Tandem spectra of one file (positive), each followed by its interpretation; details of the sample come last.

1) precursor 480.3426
55.0545|3,57.0336|4 <C3H5O+>,58.0653|29 <C3H8N+>,60.0809|13 <C3H10N+>,62.0604|3,67.0543|4 <C5H7+>,69.0698|5 <C5H9+>,71.0729|10,81.0697|3 <C6H9+>,83.0853|3 <C6H11+>,86.0963|70 <C5H12N+>,97.1012|5 <C7H13+>,98.9839|8 <H4O4P+>,104.1068|74 <C5H14NO+>,113.0000|4 <CH6O4P+>,124.9997|51 <C2H6O4P+>,181.0256|14 <C5H10O5P+>,184.0732|32 <C5H15NO4P+>,240.0992|5 <C8H19NO5P+>,339.2889|18 <C21H39O3+ loss of C3H12NO3P>,354.7492|3,480.3444|100 <C24H51NO6P+ (precursor)>
Result: Ion formula C24H51NO6P+; adduct and structure open. Likely class: Glycerophospholipids. Estimated probability 1.00. tR 8.2 min.

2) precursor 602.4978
55.0544|31 <C4H7+>,67.0542|65 <C5H7+>,69.0697|37 <C5H9+>,79.0540|25 <C6H7+>,81.0698|100 <C6H9+>,83.0854|23 <C6H11+>,93.0699|28 <C7H9+>,95.0854|88 <C7H11+>,97.1010|17 <C7H13+>,107.0855|20 <C8H11+>,109.1009|48 <C8H13+>,121.1010|33 <C9H13+>,123.1167|21 <C9H15+>,133.1009|14 <C10H13+>,135.1167|25 <C10H15+>,147.1165|14 <C11H15+>,161.1327|16 <C12H17+>,253.2150|25 <C16H29O2+>,261.2208|22 <C18H29O+>,279.2312|93 <C18H31O2+>,297.2421|72 <C18H33O3+>,567.4620|37 <C34H63O6+ loss of H2O + NH3>
Result: Ion formula C34H68NO7+; adduct and structure open. Estimated probability 0.94. tR 8.2 min.

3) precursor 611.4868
55.0544|39 <C4H7+>,67.0542|96 <C5H7+>,69.0698|37 <C5H9+>,79.0541|48 <C6H7+>,81.0698|100 <C6H9+>,83.0855|23 <C6H11+>,93.0697|71 <C7H9+>,95.0854|96 <C7H11+>,97.1010|23 <C7H13+>,105.0698|17 <C8H9+>,107.0854|39 <C8H11+>,109.1011|41 <C8H13+>,119.0853|23 <C9H11+>,121.1010|51 <C9H13+>,133.1012|18 <C10H13+>,135.1167|46 <C10H15+>,259.2051|20 <C18H27O+>,277.2157|76 <C18H29O2+>,279.2311|38 <C18H31O2+>,295.2262|63 <C18H31O3+>,313.2365|29 <C18H33O4+>,593.4777|18 <C36H65O6+ loss of H2O>
Result: Ion formula probably C36H67O7+. Estimated probability 0.77. tR 8.2 min.
Candidates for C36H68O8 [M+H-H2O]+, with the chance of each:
- CCCCCC=CCC(O)C(O)CCCCCCCC(=O)OC(CCCCCCCC(=O)O)C(O)CCCCCCCCO (in silico) 7%
- CCCCCC=CCC(O)C(O)CCCCCCCC(=O)OC(CCCCCCCC(=O)O)C(O)CC(O)CCCCCC (in silico) 6%
- not listed 87%

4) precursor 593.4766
55.0545|23 <C4H7+>,67.0543|73 <C5H7+>,69.0699|23 <C5H9+>,71.0492|10 <C4H7O+>,79.0541|31 <C6H7+>,81.0698|100 <C6H9+>,83.0854|14 <C6H11+>,91.0540|18 <C7H7+>,93.0699|29 <C7H9+>,95.0854|80 <C7H11+>,105.0696|11 <C8H9+>,107.0852|20 <C8H11+>,109.1011|30 <C8H13+>,119.0853|11 <C9H11+>,121.1008|19 <C9H13+>,123.1165|11 <C9H15+>,135.1161|11 <C10H15+>,147.1160|13 <C11H15+>,161.1321|14 <C12H17+>,243.2098|11 <C18H27+>,279.2329|25,593.4775|55 <C36H65O6+ (precursor)>
Result: Ion formula C36H65O6+; adduct and structure open. Likely class: Fatty Acyls. Estimated probability 0.99. tR 8.2 min.

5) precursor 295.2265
55.0544|29 <C4H7+>,67.0543|56 <C5H7+>,69.0699|41 <C5H9+>,79.0541|39 <C6H7+>,81.0334|65 <C5H5O+>,81.0698|50 <C6H9+>,83.0489|15 <C5H7O+>,83.0855|16 <C6H11+>,91.0640|14,93.0697|41 <C7H9+>,95.0491|38 <C6H7O+>,95.0853|32 <C7H11+>,105.0698|17 <C8H9+ loss of C10H22O3>,107.0854|23 <C8H11+ loss of C10H20O3>,119.0852|18 <C9H11+ loss of C9H20O3>,133.1010|18 <C10H13+ loss of C8H18O3>,135.1165|15 <C10H15+ loss of C8H16O3>,147.1166|13 <C11H15+ loss of C7H16O3>,151.1120|39 <C10H15O+ loss of C8H16O2>,161.1322|20 <C12H17+ loss of C6H14O3>,241.1940|12 <C18H25+ loss of 3 H2O>,277.2156|100 <C18H29O2+ loss of H2O>
Result: Ion formula C18H31O3+; adduct and structure open. Estimated probability 1.00. tR 8.2 min.

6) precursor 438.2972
55.0544|9 <C4H7+>,56.0499|7 <C3H6N+>,57.0700|15 <C4H9+>,67.0541|8 <C5H7+>,69.0698|27 <C5H9+>,81.0698|11 <C6H9+>,83.0853|10 <C6H11+>,84.0805|24 <C5H10N+>,89.0595|100,95.0852|10 <C7H11+>,97.1007|9 <C7H13+>,112.9996|18 <CH6O4P+>,133.0861|45,139.8657|7,155.0098|7 <C3H8O5P+>,177.1115|9,239.1484|97,266.2835|81 <C18H36N+ loss of C3H9O6P>,284.2955|42 <C18H38NO+ loss of C3H7O5P>,364.2577|9,420.2861|31 <C21H43NO5P+ loss of H2O>,438.2975|72 <C21H45NO6P+ (precursor)>
Result: Lipid LPE O-16:1 (C21H44NO6P, [M+H]+); chains and positions are not fixed. Estimated probability 0.90. tR 8.2 min.

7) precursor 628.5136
55.0544|24 <C4H7+>,67.0543|75 <C5H7+>,69.0699|21 <C5H9+>,79.0541|25 <C6H7+>,81.0698|100 <C6H9+>,83.0852|22 <C6H11+>,91.0539|14 <C7H7+>,93.0698|32 <C7H9+>,95.0855|90 <C7H11+>,97.1011|15 <C7H13+>,107.0853|25 <C8H11+>,109.1010|48 <C8H13+>,121.1010|33 <C9H13+>,123.1169|22 <C9H15+>,133.1010|15 <C10H13+>,135.1165|21 <C10H15+>,261.2203|23 <C18H29O+>,277.2145|30,279.2314|65 <C18H31O2+>,295.2262|28 <C18H31O3+>,297.2419|38 <C18H33O3+>,593.4762|21 <C36H65O6+ loss of H2O + NH3>
Result: C36H70NO7+; most likely C36H66O7 as [M+NH4]+. No structure assigned. Estimated probability 0.94. tR 8.2 min.

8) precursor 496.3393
57.0336|1,57.0700|4 <C4H9+>,58.0653|2,60.0809|15 <C3H10N+>,67.0541|2,71.0729|5,71.0854|3,81.0697|3,83.0853|2,85.1010|2,86.0963|48 <C5H12N+>,95.0857|4,98.9840|14 <H4O4P+>,104.1068|100 <C5H14NO+>,124.9997|25 <C2H6O4P+>,155.0102|8 <C3H8O5P+>,173.0211|2,184.0731|94 <C5H15NO4P+>,299.2570|1,313.2730|2,478.3286|9 <C24H49NO6P+ loss of H2O>,496.3390|42 <C24H51NO7P+ (precursor)>
Result: Fragments are those of a lysophosphatidylcholine. Mass fits LPC 16:0, C24H50NO7P, as [M+H]+. tR 8.2 min.

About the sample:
Organism or sample type: Mus musculus
MS platform: Q Exactive
Study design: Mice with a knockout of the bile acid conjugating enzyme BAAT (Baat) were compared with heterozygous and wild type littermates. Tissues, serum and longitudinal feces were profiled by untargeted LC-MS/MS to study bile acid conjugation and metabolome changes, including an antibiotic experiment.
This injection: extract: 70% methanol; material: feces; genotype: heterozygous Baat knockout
Project: BAAT knockout mouse metabolome
Keywords: Mouse, bile acid, BAAT
